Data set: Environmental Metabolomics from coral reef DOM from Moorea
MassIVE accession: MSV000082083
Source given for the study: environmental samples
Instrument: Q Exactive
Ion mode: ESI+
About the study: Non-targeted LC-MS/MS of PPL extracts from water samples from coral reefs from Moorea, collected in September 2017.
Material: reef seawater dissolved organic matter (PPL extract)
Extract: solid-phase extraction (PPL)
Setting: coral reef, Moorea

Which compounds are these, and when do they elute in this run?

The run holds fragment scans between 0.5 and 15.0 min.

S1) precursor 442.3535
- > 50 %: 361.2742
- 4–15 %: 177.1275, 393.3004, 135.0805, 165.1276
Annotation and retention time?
C25H48NO5+; most likely C25H44O5 as [M+NH4]+. No structure assigned. RT 684 s.
Peak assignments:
- 393.3004 C24H41O4+ (loss of CH7NO)
- 361.2742 C23H37O3+ (loss of C2H11NO2)
- 177.1275 C12H17O+
- 165.1276 C11H17O+
- 135.0805 C9H11O+

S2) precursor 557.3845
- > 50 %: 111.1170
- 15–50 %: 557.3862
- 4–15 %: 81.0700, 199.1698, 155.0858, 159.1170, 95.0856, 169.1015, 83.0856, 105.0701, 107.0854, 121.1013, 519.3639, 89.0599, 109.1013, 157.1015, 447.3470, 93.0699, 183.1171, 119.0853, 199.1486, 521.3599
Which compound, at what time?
Ion formula C34H53O6+; adduct and structure open. RT 717 s.
Peak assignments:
- 557.3862 C34H53O6+ (precursor)
- 447.3470 C28H47O4+
- 199.1698 C12H23O2+
- 199.1486 C15H19+
- 183.1171 C14H15+
- 169.1015 C13H13+
- 159.1170 C12H15+
- 157.1015 C12H13+
- 155.0858 C12H11+
- 121.1013 C9H13+
- 119.0853 C9H11+
- 111.1170 C8H15+
- 109.1013 C8H13+
- 107.0854 C8H11+
- 105.0701 C8H9+
- 95.0856 C7H11+
- 93.0699 C7H9+
- 83.0856 C6H11+
- 81.0700 C6H9+

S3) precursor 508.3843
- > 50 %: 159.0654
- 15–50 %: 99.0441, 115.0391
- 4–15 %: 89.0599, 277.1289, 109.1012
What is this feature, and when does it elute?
C26H54NO8+; most likely C26H50O8 as [M+NH4]+. No structure assigned. Likely class: Carboxylic acids and derivatives. RT 682 s.
Candidates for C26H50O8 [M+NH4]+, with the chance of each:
- CCCCCCCCCCCCCOCCOCCOCCOCCOC(=O)CCC(=O)OC (in silico): 0.19
- none of these: 0.81
Peak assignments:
- 277.1289 C12H21O7+
- 159.0654 C7H11O4+
- 115.0391 C5H7O3+
- 109.1012 C8H13+
- 99.0441 C5H7O2+
- 89.0599 C4H9O2+

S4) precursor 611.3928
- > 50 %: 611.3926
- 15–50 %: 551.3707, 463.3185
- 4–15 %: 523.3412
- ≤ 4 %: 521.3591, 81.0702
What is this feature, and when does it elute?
C35H56NaO7+; most likely C35H56O7 as [M+Na]+. No structure assigned. RT 716 s.
Peak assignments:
- 611.3926 C35H56NaO7+ (precursor)
- 551.3707 C33H52NaO5+ (loss of C2H4O2)
- 521.3591 C32H50NaO4+ (loss of C3H6O3)
- 463.3185 C29H44NaO3+
- 81.0702 C6H9+

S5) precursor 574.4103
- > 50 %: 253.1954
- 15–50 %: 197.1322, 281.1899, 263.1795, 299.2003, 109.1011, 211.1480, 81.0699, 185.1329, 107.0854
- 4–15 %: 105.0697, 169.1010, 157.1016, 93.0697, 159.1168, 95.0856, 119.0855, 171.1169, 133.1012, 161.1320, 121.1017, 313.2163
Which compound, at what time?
C34H56NO6+; most likely C34H52O6 as [M+NH4]+. No structure assigned. RT 713 s.
Peak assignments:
- 313.2163 C21H29O2+
- 299.2003 C20H27O2+
- 281.1899 C20H25O+
- 263.1795 C20H23+
- 253.1954 C19H25+
- 211.1480 C16H19+
- 197.1322 C15H17+
- 185.1329 C14H17+
- 171.1169 C13H15+
- 169.1010 C13H13+
- 161.1320 C12H17+
- 159.1168 C12H15+
- 157.1016 C12H13+
- 133.1012 C10H13+
- 121.1017 C9H13+
- 119.0855 C9H11+
- 109.1011 C8H13+
- 107.0854 C8H11+
- 105.0697 C8H9+
- 95.0856 C7H11+
- 93.0697 C7H9+
- 81.0699 C6H9+

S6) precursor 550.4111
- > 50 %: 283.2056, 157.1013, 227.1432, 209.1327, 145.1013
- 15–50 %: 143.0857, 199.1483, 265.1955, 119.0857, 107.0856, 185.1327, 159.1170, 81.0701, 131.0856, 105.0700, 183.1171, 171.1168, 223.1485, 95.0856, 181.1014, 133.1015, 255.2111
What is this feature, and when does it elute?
C32H56NO6+; most likely C32H52O6 as [M+NH4]+. No structure assigned. RT 694 s.
Peak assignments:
- 283.2056 C20H27O+
- 265.1955 C20H25+
- 255.2111 C19H27+
- 227.1432 C16H19O+
- 223.1485 C17H19+
- 209.1327 C16H17+
- 199.1483 C15H19+
- 185.1327 C14H17+
- 183.1171 C14H15+
- 181.1014 C14H13+
- 171.1168 C13H15+
- 159.1170 C12H15+
- 157.1013 C12H13+
- 145.1013 C11H13+
- 143.0857 C11H11+
- 133.1015 C10H13+
- 131.0856 C10H11+
- 119.0857 C9H11+
- 107.0856 C8H11+
- 105.0700 C8H9+
- 95.0856 C7H11+
- 81.0701 C6H9+

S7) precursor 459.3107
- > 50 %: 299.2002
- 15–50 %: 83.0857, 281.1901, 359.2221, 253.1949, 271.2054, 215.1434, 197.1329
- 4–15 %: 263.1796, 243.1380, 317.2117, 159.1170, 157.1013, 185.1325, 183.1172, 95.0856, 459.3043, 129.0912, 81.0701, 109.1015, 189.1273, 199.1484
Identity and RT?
Tentative composition C28H43O5+. RT 711 s.
Peak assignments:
- 359.2221 C22H31O4+
- 317.2117 C20H29O3+
- 299.2002 C20H27O2+
- 281.1901 C20H25O+
- 271.2054 C19H27O+
- 253.1949 C19H25+
- 243.1380 C16H19O2+
- 215.1434 C15H19O+
- 199.1484 C15H19+
- 197.1329 C15H17+
- 189.1273 C13H17O+
- 185.1325 C14H17+
- 183.1172 C14H15+
- 159.1170 C12H15+
- 157.1013 C12H13+
- 129.0912 C7H13O2+
- 109.1015 C8H13+
- 95.0856 C7H11+
- 83.0857 C6H11+
- 81.0701 C6H9+

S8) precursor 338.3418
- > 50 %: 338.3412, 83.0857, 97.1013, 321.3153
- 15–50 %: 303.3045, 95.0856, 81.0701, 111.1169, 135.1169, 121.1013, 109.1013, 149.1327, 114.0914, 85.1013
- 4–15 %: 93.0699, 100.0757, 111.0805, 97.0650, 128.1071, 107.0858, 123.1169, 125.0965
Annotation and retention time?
C22H44NO+; most likely C22H43NO as [M+H]+. No structure assigned. Likely class: Fatty Acyls. RT 744 s.
Peak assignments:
- 338.3412 C22H44NO+ (precursor)
- 321.3153 C22H41O+ (loss of NH3)
- 303.3045 C22H39+ (loss of H2O + NH3)
- 149.1327 C11H17+
- 135.1169 C10H15+
- 128.1071 C7H14NO+
- 125.0965 C8H13O+
- 123.1169 C9H15+
- 121.1013 C9H13+
- 114.0914 C6H12NO+
- 111.1169 C8H15+
- 111.0805 C7H11O+
- 109.1013 C8H13+
- 107.0858 C8H11+
- 100.0757 C5H10NO+
- 97.1013 C7H13+
- 97.0650 C6H9O+
- 95.0856 C7H11+
- 93.0699 C7H9+
- 85.1013 C6H13+
- 83.0857 C6H11+
- 81.0701 C6H9+

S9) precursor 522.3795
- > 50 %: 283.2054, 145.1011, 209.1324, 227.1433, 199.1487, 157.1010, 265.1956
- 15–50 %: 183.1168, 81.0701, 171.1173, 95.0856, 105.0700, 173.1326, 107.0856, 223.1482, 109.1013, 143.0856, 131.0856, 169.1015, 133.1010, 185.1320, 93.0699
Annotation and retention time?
Ion formula C30H52NO6+; adduct and structure open. RT 671 s.
Peak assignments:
- 283.2054 C20H27O+
- 265.1956 C20H25+
- 227.1433 C16H19O+
- 223.1482 C17H19+
- 209.1324 C16H17+
- 199.1487 C15H19+
- 185.1320 C14H17+
- 183.1168 C14H15+
- 173.1326 C13H17+
- 171.1173 C13H15+
- 169.1015 C13H13+
- 157.1010 C12H13+
- 145.1011 C11H13+
- 143.0856 C11H11+
- 133.1010 C10H13+
- 131.0856 C10H11+
- 109.1013 C8H13+
- 107.0856 C8H11+
- 105.0700 C8H9+
- 95.0856 C7H11+
- 93.0699 C7H9+
- 81.0701 C6H9+

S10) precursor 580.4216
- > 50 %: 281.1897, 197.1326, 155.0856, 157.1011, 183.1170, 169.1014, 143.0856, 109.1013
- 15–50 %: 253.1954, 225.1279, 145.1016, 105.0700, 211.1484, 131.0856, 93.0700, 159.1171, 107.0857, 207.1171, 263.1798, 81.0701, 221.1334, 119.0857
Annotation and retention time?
C33H58NO7+; most likely C33H54O7 as [M+NH4]+. No structure assigned. RT 689 s.
Peak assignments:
- 281.1897 C20H25O+
- 263.1798 C20H23+
- 253.1954 C19H25+
- 225.1279 C16H17O+
- 221.1334 C17H17+
- 211.1484 C16H19+
- 207.1171 C16H15+
- 197.1326 C15H17+
- 183.1170 C14H15+
- 169.1014 C13H13+
- 159.1171 C12H15+
- 157.1011 C12H13+
- 155.0856 C12H11+
- 145.1016 C11H13+
- 143.0856 C11H11+
- 131.0856 C10H11+
- 119.0857 C9H11+
- 109.1013 C8H13+
- 107.0857 C8H11+
- 105.0700 C8H9+
- 93.0700 C7H9+
- 81.0701 C6H9+

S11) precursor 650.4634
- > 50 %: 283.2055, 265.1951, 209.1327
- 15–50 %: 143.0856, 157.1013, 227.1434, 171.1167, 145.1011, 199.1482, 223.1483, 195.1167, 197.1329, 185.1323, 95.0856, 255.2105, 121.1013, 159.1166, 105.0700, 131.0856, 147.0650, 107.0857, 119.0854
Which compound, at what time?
C37H64NO8+; most likely C37H60O8 as [M+NH4]+. No structure assigned. RT 700 s.
Peak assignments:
- 283.2055 C20H27O+
- 265.1951 C20H25+
- 255.2105 C19H27+
- 227.1434 C16H19O+
- 223.1483 C17H19+
- 209.1327 C16H17+
- 199.1482 C15H19+
- 197.1329 C15H17+
- 195.1167 C15H15+
- 185.1323 C14H17+
- 171.1167 C13H15+
- 159.1166 C12H15+
- 157.1013 C12H13+
- 147.0650 C6H11O4+
- 145.1011 C11H13+
- 143.0856 C11H11+
- 131.0856 C10H11+
- 121.1013 C9H13+
- 119.0854 C9H11+
- 107.0857 C8H11+
- 105.0700 C8H9+
- 95.0856 C7H11+

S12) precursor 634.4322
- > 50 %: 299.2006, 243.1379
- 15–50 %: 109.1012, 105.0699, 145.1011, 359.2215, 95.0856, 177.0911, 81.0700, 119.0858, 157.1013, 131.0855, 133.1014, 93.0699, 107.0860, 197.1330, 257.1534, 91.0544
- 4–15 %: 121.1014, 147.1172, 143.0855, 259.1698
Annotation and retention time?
C36H60NO8+; most likely C36H56O8 as [M+NH4]+. No structure assigned. Likely class: Prenol lipids. RT 682 s.
Peak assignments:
- 359.2215 C22H31O4+
- 299.2006 C20H27O2+
- 259.1698 C17H23O2+
- 257.1534 C17H21O2+
- 243.1379 C16H19O2+
- 197.1330 C15H17+
- 177.0911 C11H13O2+
- 157.1013 C12H13+
- 147.1172 C11H15+
- 145.1011 C11H13+
- 143.0855 C11H11+
- 133.1014 C10H13+
- 131.0855 C10H11+
- 121.1014 C9H13+
- 119.0858 C9H11+
- 109.1012 C8H13+
- 107.0860 C8H11+
- 105.0699 C8H9+
- 95.0856 C7H11+
- 93.0699 C7H9+
- 91.0544 C7H7+
- 81.0700 C6H9+

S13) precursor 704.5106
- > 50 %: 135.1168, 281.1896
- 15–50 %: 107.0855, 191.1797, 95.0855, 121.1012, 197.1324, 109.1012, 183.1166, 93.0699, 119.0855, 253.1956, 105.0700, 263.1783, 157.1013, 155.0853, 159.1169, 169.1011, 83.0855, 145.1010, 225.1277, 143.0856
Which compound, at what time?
C41H70NO8+; most likely C41H66O8 as [M+NH4]+. No structure assigned. RT 700 s.
Peak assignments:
- 281.1896 C20H25O+
- 253.1956 C19H25+
- 225.1277 C16H17O+
- 197.1324 C15H17+
- 191.1797 C14H23+
- 183.1166 C14H15+
- 169.1011 C13H13+
- 159.1169 C12H15+
- 157.1013 C12H13+
- 155.0853 C12H11+
- 145.1010 C11H13+
- 143.0856 C11H11+
- 135.1168 C10H15+
- 121.1012 C9H13+
- 119.0855 C9H11+
- 109.1012 C8H13+
- 107.0855 C8H11+
- 105.0700 C8H9+
- 95.0855 C7H11+
- 93.0699 C7H9+
- 83.0855 C6H11+

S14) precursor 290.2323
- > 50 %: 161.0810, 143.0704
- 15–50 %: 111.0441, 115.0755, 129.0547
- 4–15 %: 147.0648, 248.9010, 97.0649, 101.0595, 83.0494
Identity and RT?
C15H32NO4+; most likely C15H28O4 as [M+NH4]+. No structure assigned. RT 821 s.
Peak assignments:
- 161.0810 C7H13O4+
- 147.0648 C6H11O4+
- 143.0704 C7H11O3+
- 129.0547 C6H9O3+
- 115.0755 C6H11O2+
- 111.0441 C6H7O2+
- 101.0595 C5H9O2+
- 97.0649 C6H9O+
- 83.0494 C5H7O+

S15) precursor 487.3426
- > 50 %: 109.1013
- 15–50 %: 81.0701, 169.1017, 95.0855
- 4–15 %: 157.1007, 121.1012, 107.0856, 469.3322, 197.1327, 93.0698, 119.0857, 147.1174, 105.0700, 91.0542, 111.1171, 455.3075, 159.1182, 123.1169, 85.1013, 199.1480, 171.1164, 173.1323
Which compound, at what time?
Ion formula C30H47O5+; adduct and structure open. RT 690 s.
Peak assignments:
- 469.3322 C30H45O4+ (loss of H2O)
- 199.1480 C15H19+
- 197.1327 C15H17+
- 173.1323 C13H17+
- 171.1164 C13H15+
- 169.1017 C13H13+
- 157.1007 C12H13+
- 147.1174 C11H15+
- 123.1169 C9H15+
- 121.1012 C9H13+
- 119.0857 C9H11+
- 111.1171 C8H15+
- 109.1013 C8H13+
- 107.0856 C8H11+
- 105.0700 C8H9+
- 95.0855 C7H11+
- 93.0698 C7H9+
- 91.0542 C7H7+
- 85.1013 C6H13+
- 81.0701 C6H9+
